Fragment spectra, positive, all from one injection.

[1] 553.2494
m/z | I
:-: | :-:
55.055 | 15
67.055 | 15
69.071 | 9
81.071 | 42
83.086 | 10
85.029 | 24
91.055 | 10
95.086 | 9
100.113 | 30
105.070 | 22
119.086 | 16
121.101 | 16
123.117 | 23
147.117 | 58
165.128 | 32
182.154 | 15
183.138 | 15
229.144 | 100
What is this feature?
The ion is C24H41O14+. (p = 1.00). Collision energy 27.5.
Peak assignments: 229.144 C12H21O4+ | 183.138 C11H19O2+ | 165.128 C11H17O+ | 147.117 C11H15+ | 123.117 C9H15+ | 121.101 C9H13+ | 119.086 C9H11+ | 105.070 C8H9+ | 95.086 C7H11+ | 91.055 C7H7+ | 85.029 C4H5O2+ | 83.086 C6H11+ | 81.071 C6H9+ | 69.071 C5H9+ | 67.055 C5H7+ | 55.055 C4H7+

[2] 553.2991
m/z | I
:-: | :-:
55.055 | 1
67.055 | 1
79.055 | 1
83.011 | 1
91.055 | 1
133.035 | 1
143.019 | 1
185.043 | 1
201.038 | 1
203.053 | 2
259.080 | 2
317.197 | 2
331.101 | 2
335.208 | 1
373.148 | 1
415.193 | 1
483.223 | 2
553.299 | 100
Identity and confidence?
Likely formula C27H46O10 ([M+Na]+, ion C27H46NaO10+). (p = 0.95). Collision energy 27.5.
Peak assignments: 553.299 C27H46NaO10+ (precursor) | 373.148 C15H26NaO9+ (C12H20O lost) | 335.208 C16H31O7+ | 331.101 C12H20NaO9+ | 317.197 C16H29O6+ | 259.080 C9H16NaO7+ | 203.053 C6H12NaO6+ | 201.038 C6H10NaO6+ | 185.043 C6H10NaO5+ | 143.019 C2H7O7+ | 91.055 C7H7+ | 83.011 C2H4NaO2+ | 79.055 C6H7+ | 67.055 C5H7+ | 55.055 C4H7+

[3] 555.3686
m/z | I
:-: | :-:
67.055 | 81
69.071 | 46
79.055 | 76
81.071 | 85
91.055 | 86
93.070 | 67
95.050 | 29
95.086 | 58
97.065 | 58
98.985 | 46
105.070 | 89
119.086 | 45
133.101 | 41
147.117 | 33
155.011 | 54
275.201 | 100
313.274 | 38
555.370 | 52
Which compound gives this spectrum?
The ion is C34H51O6+. (p = 0.98). Collision energy 27.5.
Peak assignments: 555.370 C34H51O6+ (precursor) | 313.274 C19H37O3+ | 275.201 C18H27O2+ | 147.117 C11H15+ | 133.101 C10H13+ | 119.086 C9H11+ | 105.070 C8H9+ | 97.065 C6H9O+ | 95.086 C7H11+ | 95.050 C6H7O+ | 93.070 C7H9+ | 91.055 C7H7+ | 81.071 C6H9+ | 79.055 C6H7+ | 69.071 C5H9+ | 67.055 C5H7+

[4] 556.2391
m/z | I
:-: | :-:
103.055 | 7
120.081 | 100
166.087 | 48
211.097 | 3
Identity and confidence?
Precursor ion composition C26H38NO12+; no structure assigned. Collision energy 27.5.
Peak assignments: 166.087 C9H12NO2+ | 103.055 C8H7+

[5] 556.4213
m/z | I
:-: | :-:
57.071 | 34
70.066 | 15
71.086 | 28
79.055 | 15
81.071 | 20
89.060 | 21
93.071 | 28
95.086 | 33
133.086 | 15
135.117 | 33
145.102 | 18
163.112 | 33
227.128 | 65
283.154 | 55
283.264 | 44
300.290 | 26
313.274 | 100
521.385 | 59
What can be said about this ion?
The ion is C31H58NO7+. (p = 0.99). Collision energy 27.5.
Peak assignments: 521.385 C31H53O6+ (H2O + NH3 lost) | 313.274 C19H37O3+ | 300.290 C18H38NO2+ | 283.264 C18H35O2+ | 283.154 C15H23O5+ | 227.128 C12H19O4+ | 163.112 C11H15O+ | 145.102 C11H13+ | 135.117 C10H15+ | 95.086 C7H11+ | 93.071 C7H9+ | 81.071 C6H9+ | 79.055 C6H7+ | 71.086 C5H11+ | 57.071 C4H9+

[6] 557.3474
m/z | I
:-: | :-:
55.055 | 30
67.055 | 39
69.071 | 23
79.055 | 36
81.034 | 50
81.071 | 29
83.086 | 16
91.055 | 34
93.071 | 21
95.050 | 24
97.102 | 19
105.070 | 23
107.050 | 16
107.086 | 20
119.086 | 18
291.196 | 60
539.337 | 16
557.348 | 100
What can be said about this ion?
The ion is C33H49O7+. (p = 0.93). Collision energy 27.5.
Peak assignments: 557.348 C33H49O7+ (precursor) | 539.337 C33H47O6+ (H2O lost) | 291.196 C18H27O3+ | 119.086 C9H11+ | 107.086 C8H11+ | 107.050 C7H7O+ | 105.070 C8H9+ | 97.102 C7H13+ | 95.050 C6H7O+ | 93.071 C7H9+ | 91.055 C7H7+ | 83.086 C6H11+ | 81.071 C6H9+ | 81.034 C5H5O+ | 79.055 C6H7+ | 69.071 C5H9+ | 67.055 C5H7+ | 55.055 C4H7+

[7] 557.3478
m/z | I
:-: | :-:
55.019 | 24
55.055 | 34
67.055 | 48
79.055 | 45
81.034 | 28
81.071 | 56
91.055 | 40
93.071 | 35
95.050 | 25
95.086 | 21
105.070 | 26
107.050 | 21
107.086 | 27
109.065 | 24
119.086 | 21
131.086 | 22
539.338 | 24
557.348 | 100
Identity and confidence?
The ion is C33H49O7+. (p = 0.93). Collision energy 27.5.
Peak assignments: 557.348 C33H49O7+ (precursor) | 539.338 C33H47O6+ (H2O lost) | 131.086 C10H11+ | 119.086 C9H11+ | 109.065 C7H9O+ | 107.086 C8H11+ | 107.050 C7H7O+ | 105.070 C8H9+ | 95.086 C7H11+ | 95.050 C6H7O+ | 93.071 C7H9+ | 91.055 C7H7+ | 81.071 C6H9+ | 81.034 C5H5O+ | 79.055 C6H7+ | 67.055 C5H7+ | 55.055 C4H7+ | 55.019 C3H3O+

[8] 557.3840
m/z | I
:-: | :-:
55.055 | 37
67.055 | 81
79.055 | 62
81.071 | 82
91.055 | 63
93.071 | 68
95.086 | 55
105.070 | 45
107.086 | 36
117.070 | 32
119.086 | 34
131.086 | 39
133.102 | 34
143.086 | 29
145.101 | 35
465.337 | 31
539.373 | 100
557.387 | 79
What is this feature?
The ion is C34H53O6+. (p = 1.00). Collision energy 27.5.
Peak assignments: 557.387 C34H53O6+ (precursor) | 539.373 C34H51O5+ (H2O lost) | 465.337 C31H45O3+ (C3H8O3 lost) | 145.101 C11H13+ | 143.086 C11H11+ | 133.102 C10H13+ | 131.086 C10H11+ | 119.086 C9H11+ | 117.070 C9H9+ | 107.086 C8H11+ | 105.070 C8H9+ | 95.086 C7H11+ | 93.071 C7H9+ | 91.055 C7H7+ | 81.071 C6H9+ | 79.055 C6H7+ | 67.055 C5H7+ | 55.055 C4H7+

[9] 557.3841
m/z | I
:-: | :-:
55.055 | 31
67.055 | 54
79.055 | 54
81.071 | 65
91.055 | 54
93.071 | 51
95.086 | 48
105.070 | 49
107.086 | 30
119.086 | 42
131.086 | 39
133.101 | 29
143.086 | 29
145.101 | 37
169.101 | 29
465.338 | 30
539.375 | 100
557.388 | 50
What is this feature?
The ion is C34H53O6+. (p = 1.00). Collision energy 27.5.
Peak assignments: 557.388 C34H53O6+ (precursor) | 539.375 C34H51O5+ (H2O lost) | 465.338 C31H45O3+ (C3H8O3 lost) | 169.101 C13H13+ | 145.101 C11H13+ | 143.086 C11H11+ | 133.101 C10H13+ | 131.086 C10H11+ | 119.086 C9H11+ | 107.086 C8H11+ | 105.070 C8H9+ | 95.086 C7H11+ | 93.071 C7H9+ | 91.055 C7H7+ | 81.071 C6H9+ | 79.055 C6H7+ | 67.055 C5H7+ | 55.055 C4H7+

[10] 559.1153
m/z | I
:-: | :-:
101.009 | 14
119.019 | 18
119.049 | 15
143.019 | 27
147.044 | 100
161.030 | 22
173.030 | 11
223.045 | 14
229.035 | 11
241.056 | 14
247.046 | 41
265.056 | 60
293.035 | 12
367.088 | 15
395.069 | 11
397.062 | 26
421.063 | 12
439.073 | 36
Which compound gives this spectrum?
Formula only (level 4): C19H17F3N8O9, [M+H]+. Collision energy 27.5.
Peak assignments: 421.063 C15H8F3N8O4+ (C4H10O5 lost) | 397.062 C13H8F3N8O4+ (C6H10O5 lost) | 241.056 C7H13O9+ | 229.035 C9H9O7+ | 223.045 C7H11O8+ | 173.030 C3H9O8+ | 147.044 C9H7O2+ | 143.019 C2H7O7+

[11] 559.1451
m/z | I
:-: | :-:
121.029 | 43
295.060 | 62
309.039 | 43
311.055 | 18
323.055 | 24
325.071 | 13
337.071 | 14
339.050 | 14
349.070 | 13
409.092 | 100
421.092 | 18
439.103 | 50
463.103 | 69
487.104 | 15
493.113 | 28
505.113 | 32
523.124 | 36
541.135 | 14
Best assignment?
Formula only (level 4): C27H26O13, [M+H]+. Collision energy 27.5.
Peak assignments: 541.135 C27H25O12+ (H2O lost) | 523.124 C27H23O11+ (2 H2O lost) | 505.113 C27H21O10+ (3 H2O lost) | 493.113 C26H21O10+ (CH6O3 lost) | 487.104 C27H19O9+ (H8O4 lost) | 463.103 C25H19O9+ (C2H8O4 lost) | 439.103 C23H19O9+ (C4H8O4 lost) | 421.092 C23H17O8+ (C4H10O5 lost) | 409.092 C22H17O8+ (C5H10O5 lost) | 349.070 C20H13O6+ | 339.050 C18H11O7+ | 337.071 C19H13O6+ | 325.071 C18H13O6+ | 323.055 C18H11O6+ | 311.055 C17H11O6+ | 309.039 C17H9O6+ | 295.060 C17H11O5+ | 121.029 C7H5O2+

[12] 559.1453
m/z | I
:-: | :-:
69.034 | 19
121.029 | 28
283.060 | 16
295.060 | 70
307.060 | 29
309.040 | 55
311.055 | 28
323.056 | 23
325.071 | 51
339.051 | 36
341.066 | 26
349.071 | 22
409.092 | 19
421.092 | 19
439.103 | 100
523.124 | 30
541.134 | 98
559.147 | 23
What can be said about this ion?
Ion formula probably C27H27O13+. (p = 0.81). Collision energy 27.5.
Peak assignments: 559.147 C27H27O13+ (precursor) | 541.134 C27H25O12+ (H2O lost) | 523.124 C27H23O11+ (2 H2O lost) | 439.103 C23H19O9+ (C4H8O4 lost) | 421.092 C23H17O8+ (C4H10O5 lost) | 409.092 C22H17O8+ (C5H10O5 lost) | 349.071 C20H13O6+ | 341.066 C18H13O7+ | 339.051 C18H11O7+ | 325.071 C18H13O6+ | 323.056 C18H11O6+ | 311.055 C17H11O6+ | 309.040 C17H9O6+ | 307.060 C18H11O5+ | 295.060 C17H11O5+ | 283.060 C16H11O5+ | 121.029 C7H5O2+ | 69.034 C4H5O+

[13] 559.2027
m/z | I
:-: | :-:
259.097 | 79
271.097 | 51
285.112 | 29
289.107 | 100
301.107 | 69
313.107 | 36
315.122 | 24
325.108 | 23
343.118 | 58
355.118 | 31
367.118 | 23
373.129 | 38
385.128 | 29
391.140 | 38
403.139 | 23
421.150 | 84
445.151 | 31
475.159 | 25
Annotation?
Likely formula C25H34O14 ([M+H]+, ion C25H35O14+). (p = 0.97). Collision energy 27.5.
Peak assignments: 475.159 C24H27O10+ (CH8O4 lost) | 445.151 C23H25O9+ (C2H10O5 lost) | 421.150 C21H25O9+ (C4H10O5 lost) | 391.140 C20H23O8+ (C5H12O6 lost) | 315.122 C18H19O5+ | 301.107 C17H17O5+ | 289.107 C16H17O5+ | 285.112 C17H17O4+ | 271.097 C16H15O4+ | 259.097 C15H15O4+

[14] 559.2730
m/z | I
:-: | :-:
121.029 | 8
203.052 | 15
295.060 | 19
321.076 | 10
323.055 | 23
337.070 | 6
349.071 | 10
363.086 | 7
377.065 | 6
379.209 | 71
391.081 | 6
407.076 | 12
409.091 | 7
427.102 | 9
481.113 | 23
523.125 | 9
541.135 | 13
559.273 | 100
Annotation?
Unknown. Collision energy 27.5.

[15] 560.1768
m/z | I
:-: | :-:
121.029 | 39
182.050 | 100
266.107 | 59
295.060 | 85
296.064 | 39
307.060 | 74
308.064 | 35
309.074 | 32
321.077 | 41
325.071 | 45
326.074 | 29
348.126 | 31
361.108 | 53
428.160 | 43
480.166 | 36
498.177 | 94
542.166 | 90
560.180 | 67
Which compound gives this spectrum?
Unassigned. Collision energy 27.5.

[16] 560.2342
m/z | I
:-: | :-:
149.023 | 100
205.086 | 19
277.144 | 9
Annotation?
Likely formula C25H34O13 ([M+NH4]+, ion C25H38NO13+). (p = 0.98). Collision energy 27.5.
Peak assignments: 277.144 C16H21O4+ | 205.086 C12H13O3+ | 149.023 C8H5O3+

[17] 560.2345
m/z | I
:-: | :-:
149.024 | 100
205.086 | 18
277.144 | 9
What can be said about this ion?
Likely formula C25H34O13 ([M+NH4]+, ion C25H38NO13+). (p = 0.97). Collision energy 27.5.
Peak assignments: 277.144 C16H21O4+ | 205.086 C12H13O3+ | 149.024 C8H5O3+

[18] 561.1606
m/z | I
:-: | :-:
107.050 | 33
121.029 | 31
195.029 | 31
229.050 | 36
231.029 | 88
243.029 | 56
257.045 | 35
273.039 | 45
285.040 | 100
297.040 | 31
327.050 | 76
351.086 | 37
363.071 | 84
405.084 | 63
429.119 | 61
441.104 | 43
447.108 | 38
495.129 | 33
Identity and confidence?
The ion is C27H29O13+. (p = 0.99). Collision energy 27.5.
Peak assignments: 495.129 C26H23O10+ (CH6O3 lost) | 447.108 C25H19O8+ (C2H10O5 lost) | 441.104 C19H21O12+ (C8H8O lost) | 429.119 C22H21O9+ (C5H8O4 lost) | 363.071 C17H15O9+ (C10H14O4 lost) | 351.086 C20H15O6+ | 327.050 C17H11O7+ | 297.040 C16H9O6+ | 285.040 C15H9O6+ | 273.039 C14H9O6+ | 257.045 C14H9O5+ | 243.029 C13H7O5+ | 231.029 C12H7O5+ | 229.050 C13H9O4+ | 195.029 C9H7O5+ | 121.029 C7H5O2+ | 107.050 C7H7O+

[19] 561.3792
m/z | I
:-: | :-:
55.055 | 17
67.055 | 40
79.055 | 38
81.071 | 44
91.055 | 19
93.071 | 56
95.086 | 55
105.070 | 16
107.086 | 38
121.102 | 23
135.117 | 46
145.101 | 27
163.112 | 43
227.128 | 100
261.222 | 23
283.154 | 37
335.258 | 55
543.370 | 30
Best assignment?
The ion is C33H53O7+. (p = 0.96). Collision energy 27.5.
Peak assignments: 543.370 C33H51O6+ (H2O lost) | 335.258 C21H35O3+ | 283.154 C15H23O5+ | 261.222 C18H29O+ | 227.128 C12H19O4+ | 163.112 C11H15O+ | 145.101 C11H13+ | 135.117 C10H15+ | 121.102 C9H13+ | 107.086 C8H11+ | 105.070 C8H9+ | 95.086 C7H11+ | 93.071 C7H9+ | 91.055 C7H7+ | 81.071 C6H9+ | 79.055 C6H7+ | 67.055 C5H7+ | 55.055 C4H7+

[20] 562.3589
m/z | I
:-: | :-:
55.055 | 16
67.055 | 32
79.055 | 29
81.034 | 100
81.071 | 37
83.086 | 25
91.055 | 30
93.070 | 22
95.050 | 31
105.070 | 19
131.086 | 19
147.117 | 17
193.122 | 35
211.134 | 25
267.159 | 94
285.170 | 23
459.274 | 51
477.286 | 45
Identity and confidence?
Likely formula C28H48O10 ([M+NH4]+, ion C28H52NO10+). (p = 0.98). Collision energy 27.5.
Peak assignments: 477.286 C27H41O7+ (CH11NO3 lost) | 459.274 C27H39O6+ (CH13NO4 lost) | 285.170 C15H25O5+ | 267.159 C15H23O4+ | 211.134 C12H19O3+ | 193.122 C12H17O2+ | 147.117 C11H15+ | 131.086 C10H11+ | 105.070 C8H9+ | 95.050 C6H7O+ | 93.070 C7H9+ | 91.055 C7H7+ | 83.086 C6H11+ | 81.071 C6H9+ | 81.034 C5H5O+ | 79.055 C6H7+ | 67.055 C5H7+ | 55.055 C4H7+

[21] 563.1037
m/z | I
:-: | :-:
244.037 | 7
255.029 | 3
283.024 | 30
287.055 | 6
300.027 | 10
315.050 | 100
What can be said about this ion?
Likely formula C25H22O15 ([M+H]+, ion C25H23O15+). (p = 0.71). Collision energy 27.5.
Peak assignments: 315.050 C16H11O7+ | 287.055 C15H11O6+

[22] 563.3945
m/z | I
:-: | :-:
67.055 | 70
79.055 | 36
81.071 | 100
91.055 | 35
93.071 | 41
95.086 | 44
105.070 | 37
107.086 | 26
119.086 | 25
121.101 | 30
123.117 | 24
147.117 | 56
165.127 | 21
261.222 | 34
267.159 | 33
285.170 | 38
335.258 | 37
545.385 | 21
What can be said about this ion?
The ion is C33H55O7+. (p = 0.98). Collision energy 27.5.
Peak assignments: 545.385 C33H53O6+ (H2O lost) | 335.258 C21H35O3+ | 285.170 C15H25O5+ | 267.159 C15H23O4+ | 261.222 C18H29O+ | 165.127 C11H17O+ | 147.117 C11H15+ | 123.117 C9H15+ | 121.101 C9H13+ | 119.086 C9H11+ | 107.086 C8H11+ | 105.070 C8H9+ | 95.086 C7H11+ | 93.071 C7H9+ | 91.055 C7H7+ | 81.071 C6H9+ | 79.055 C6H7+ | 67.055 C5H7+

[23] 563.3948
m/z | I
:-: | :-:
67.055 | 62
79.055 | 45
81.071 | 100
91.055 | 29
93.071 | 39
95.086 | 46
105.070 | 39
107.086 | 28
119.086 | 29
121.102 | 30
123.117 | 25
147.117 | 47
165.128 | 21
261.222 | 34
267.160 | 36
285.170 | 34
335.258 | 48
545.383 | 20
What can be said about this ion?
The ion is C33H55O7+. (p = 0.98). Collision energy 27.5.
Peak assignments: 545.383 C33H53O6+ (H2O lost) | 335.258 C21H35O3+ | 285.170 C15H25O5+ | 267.160 C15H23O4+ | 261.222 C18H29O+ | 165.128 C11H17O+ | 147.117 C11H15+ | 123.117 C9H15+ | 121.102 C9H13+ | 119.086 C9H11+ | 107.086 C8H11+ | 105.070 C8H9+ | 95.086 C7H11+ | 93.071 C7H9+ | 91.055 C7H7+ | 81.071 C6H9+ | 79.055 C6H7+ | 67.055 C5H7+

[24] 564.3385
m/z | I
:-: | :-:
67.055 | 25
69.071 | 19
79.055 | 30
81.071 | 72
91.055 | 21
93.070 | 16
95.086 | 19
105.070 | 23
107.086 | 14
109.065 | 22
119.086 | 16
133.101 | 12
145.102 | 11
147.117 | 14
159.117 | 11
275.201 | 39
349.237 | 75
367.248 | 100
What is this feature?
Likely formula C27H46O11 ([M+NH4]+, ion C27H50NO11+). (p = 0.95). Collision energy 27.5.
Peak assignments: 367.248 C21H35O5+ (C6H15NO6 lost) | 275.201 C18H27O2+ | 159.117 C12H15+ | 147.117 C11H15+ | 145.102 C11H13+ | 133.101 C10H13+ | 119.086 C9H11+ | 109.065 C7H9O+ | 107.086 C8H11+ | 105.070 C8H9+ | 95.086 C7H11+ | 93.070 C7H9+ | 91.055 C7H7+ | 81.071 C6H9+ | 79.055 C6H7+ | 69.071 C5H9+ | 67.055 C5H7+

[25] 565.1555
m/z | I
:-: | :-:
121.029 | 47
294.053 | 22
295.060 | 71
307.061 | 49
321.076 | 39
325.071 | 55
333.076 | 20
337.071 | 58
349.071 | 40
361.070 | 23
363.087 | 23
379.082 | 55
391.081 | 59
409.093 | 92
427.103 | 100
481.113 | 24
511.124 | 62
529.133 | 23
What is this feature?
Level 2: Isoschaftoside | C26H28O14 | [M+H]+ | O=c1cc(-c2ccc(O)cc2)oc2c(C3OC(CO)C(O)C(O)C3O)c(O)c(C3OCC(O)C(O)C3O)c(O)c12 The spectrum does not separate it from Schaftoside (O=c1cc(-c2ccc(O)cc2)oc2c(C3OCC(O)C(O)C3O)c(O)c(C3OC(CO)C(O)C(O)C3O)c(O)c12). Collision energy 27.5.
Peak assignments: 511.124 C26H23O11+ (3 H2O lost) | 481.113 C25H21O10+ (CH8O4 lost) | 427.103 C22H19O9+ (C4H10O5 lost) | 337.071 C19H13O6+ | 325.071 C18H13O6+ | 321.076 C19H13O5+ | 307.061 C18H11O5+ | 295.060 C17H11O5+ | 294.053 C17H10O5+• | 121.029 C7H5O2+

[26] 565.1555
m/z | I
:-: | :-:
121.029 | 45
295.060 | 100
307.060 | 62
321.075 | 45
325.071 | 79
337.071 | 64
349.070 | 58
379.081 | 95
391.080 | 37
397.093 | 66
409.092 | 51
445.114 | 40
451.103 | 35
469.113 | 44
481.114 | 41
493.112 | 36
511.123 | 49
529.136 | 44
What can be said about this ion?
Isoschaftoside, C26H28O14, [M+H]+, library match (level 2). SMILES O=c1cc(-c2ccc(O)cc2)oc2c(C3OC(CO)C(O)C(O)C3O)c(O)c(C3OCC(O)C(O)C3O)c(O)c12 Could also be Schaftoside (O=c1cc(-c2ccc(O)cc2)oc2c(C3OCC(O)C(O)C3O)c(O)c(C3OC(CO)C(O)C(O)C3O)c(O)c12). Collision energy 27.5.
Peak assignments: 529.136 C26H25O12+ (2 H2O lost) | 511.123 C26H23O11+ (3 H2O lost) | 493.112 C26H21O10+ (H8O4 lost) | 481.114 C25H21O10+ (CH8O4 lost) | 469.113 C24H21O10+ (C2H8O4 lost) | 451.103 C24H19O9+ (C2H10O5 lost) | 445.114 C22H21O10+ (C4H8O4 lost) | 397.093 C21H17O8+ (C5H12O6 lost) | 337.071 C19H13O6+ | 325.071 C18H13O6+ | 321.075 C19H13O5+ | 307.060 C18H11O5+ | 295.060 C17H11O5+ | 121.029 C7H5O2+

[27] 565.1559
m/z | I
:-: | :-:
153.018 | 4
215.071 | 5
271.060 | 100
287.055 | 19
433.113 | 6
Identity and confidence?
Likely formula C26H28O14 ([M+H]+, ion C26H29O14+). (p = 0.98). Collision energy 27.5.
Peak assignments: 433.113 C21H21O10+ (C5H8O4 lost) | 287.055 C15H11O6+ | 271.060 C15H11O5+ | 215.071 C13H11O3+ | 153.018 C7H5O4+

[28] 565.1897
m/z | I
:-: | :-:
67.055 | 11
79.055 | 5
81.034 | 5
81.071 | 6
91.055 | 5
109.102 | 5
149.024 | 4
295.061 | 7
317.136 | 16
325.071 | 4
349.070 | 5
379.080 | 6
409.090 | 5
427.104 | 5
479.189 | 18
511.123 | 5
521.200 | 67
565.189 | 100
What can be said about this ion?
Likely formula C25H34O13 ([M+Na]+, ion C25H34NaO13+). (p = 0.98). Collision energy 27.5.
Peak assignments: 565.189 C25H34NaO13+ (precursor) | 521.200 C24H34NaO11+ (CO2 lost) | 479.189 C22H32NaO10+ (C3H2O3 lost) | 427.104 C22H19O9+ (C3H15NaO4 lost) | 317.136 C16H22NaO5+ | 295.061 C17H11O5+ | 149.024 C8H5O3+ | 109.102 C8H13+ | 91.055 C7H7+ | 81.071 C6H9+ | 81.034 C5H5O+ | 79.055 C6H7+ | 67.055 C5H7+

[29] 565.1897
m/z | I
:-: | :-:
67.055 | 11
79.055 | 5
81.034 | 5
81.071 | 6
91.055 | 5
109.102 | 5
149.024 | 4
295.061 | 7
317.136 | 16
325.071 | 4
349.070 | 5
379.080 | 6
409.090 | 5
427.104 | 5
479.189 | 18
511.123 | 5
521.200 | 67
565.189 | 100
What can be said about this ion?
Likely formula C25H34O13 ([M+Na]+, ion C25H34NaO13+). (p = 0.98). Collision energy 27.5.
Peak assignments: 565.189 C25H34NaO13+ (precursor) | 521.200 C24H34NaO11+ (CO2 lost) | 479.189 C22H32NaO10+ (C3H2O3 lost) | 427.104 C22H19O9+ (C3H15NaO4 lost) | 317.136 C16H22NaO5+ | 295.061 C17H11O5+ | 149.024 C8H5O3+ | 109.102 C8H13+ | 91.055 C7H7+ | 81.071 C6H9+ | 81.034 C5H5O+ | 79.055 C6H7+ | 67.055 C5H7+

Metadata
Study organism: Rhynchosia volubilis
MS platform: Q Exactive
Dataset: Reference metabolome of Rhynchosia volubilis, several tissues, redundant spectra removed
